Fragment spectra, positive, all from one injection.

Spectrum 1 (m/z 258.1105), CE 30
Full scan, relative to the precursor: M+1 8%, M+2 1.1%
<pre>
104.107 (I=100) "C5H14NO+";
258.110 (I=35) "C8H21NO6P+ (precursor)";
125.000 (I=9) "C2H6O4P+";
184.074 (I=7) "C5H15NO4P+ (C3H6O2 lost)";
86.097 (I=6) "C5H12N+"
</pre>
C8H21NO6P, seen as [M]+. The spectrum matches Glycero-3-phosphocholine, C[N+](C)(C)CCOP(=O)(O)OCC(O)CO (MSI level 2). Retention 8.6 min.

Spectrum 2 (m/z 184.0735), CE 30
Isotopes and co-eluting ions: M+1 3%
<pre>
184.074 (I=100) "C5H15NO4P+ (precursor)";
86.097 (I=33) "C5H12N+ (H3PO4 lost)";
125.000 (I=19) "C2H6O4P+ (C3H9N lost)";
60.081 (I=7) "C3H10N+";
84.081 (I=1);
104.107 (I=1);
139.123 (I=1)
</pre>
Ion formula C5H15NO4P+; adduct and structure open. Retention 8.6 min.

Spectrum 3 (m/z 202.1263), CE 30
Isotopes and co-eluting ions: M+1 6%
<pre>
202.126 (I=100) "C10H20NOS+ (precursor)";
138.128 (I=41) "C9H16N+ (piece *CCCCCCCCC#N)";
93.070 (I=19) "C7H9+";
121.101 (I=10) "C9H13+ (CH7NOS lost)";
82.065 (I=7) "C5H8N+ (piece *CCCCC#N)";
65.006 (I=7);
95.086 (I=6) "C7H11+";
96.081 (I=5) "C6H10N+ (piece *CCCCCC#N)";
79.054 (I=5) "C6H7+";
81.070 (I=5) "C6H9+";
58.065 (I=2);
97.101 (I=1);
72.081 (I=1);
142.050 (I=1);
110.096 (I=1);
55.055 (I=1);
67.055 (I=1);
56.050 (I=1)
</pre>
9-methanesulfinylnonanenitrile, C10H19NOS, [M+H]+, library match (level 2). SMILES CS(=O)CCCCCCCCC#N. Retention 8.6 min.

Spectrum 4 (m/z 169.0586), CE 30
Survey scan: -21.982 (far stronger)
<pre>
151.048 (I=100) "C5H8N2NaO2+ (H2O lost)";
152.032 (I=55) "C5H7NNaO3+ (NH3 lost)";
169.059 (I=20) "C5H10N2NaO3+ (precursor)";
152.071 (I=17);
124.037 (I=6) "C4H7NNaO2+ (CH3NO lost)";
151.087 (I=5)
</pre>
C5H10N2O3, seen as [M+Na]+; assigned to Glutamine, NC(=O)CCC(N)C(=O)O. Retention 8.6 min.
Ranked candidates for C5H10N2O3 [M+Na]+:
- Glutamine, NC(=O)CCC(N)C(=O)O 0.93
- something else 0.07

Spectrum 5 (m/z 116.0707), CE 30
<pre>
74.024 (I=100) "C2H4NO2+ (C3H6 lost)";
88.039 (I=67) "C3H6NO2+ (C2H4 lost)";
70.065 (I=45) "C4H8N+ (CH2O2 lost)";
70.029 (I=37) "C3H4NO+ (C2H6O lost)";
99.008 (I=28);
116.071 (I=12) "C5H10NO2+ (precursor)";
98.024 (I=5);
53.003 (I=2)
</pre>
Ion formula C5H10NO2+; adduct and structure open. Likely class: Carboxylic acids and derivatives. May be an in-source fragment. Retention 8.6 min.

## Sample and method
Organism or sample type: Arabidopsis thaliana
Mass spectrometer: Thermo Q Exactive HF hybrid Orbitrap
Method: HILIC amide, positive mode
Material: plant tissue
Study: Arabidopsis Nit1 knockout metabolomics
Repository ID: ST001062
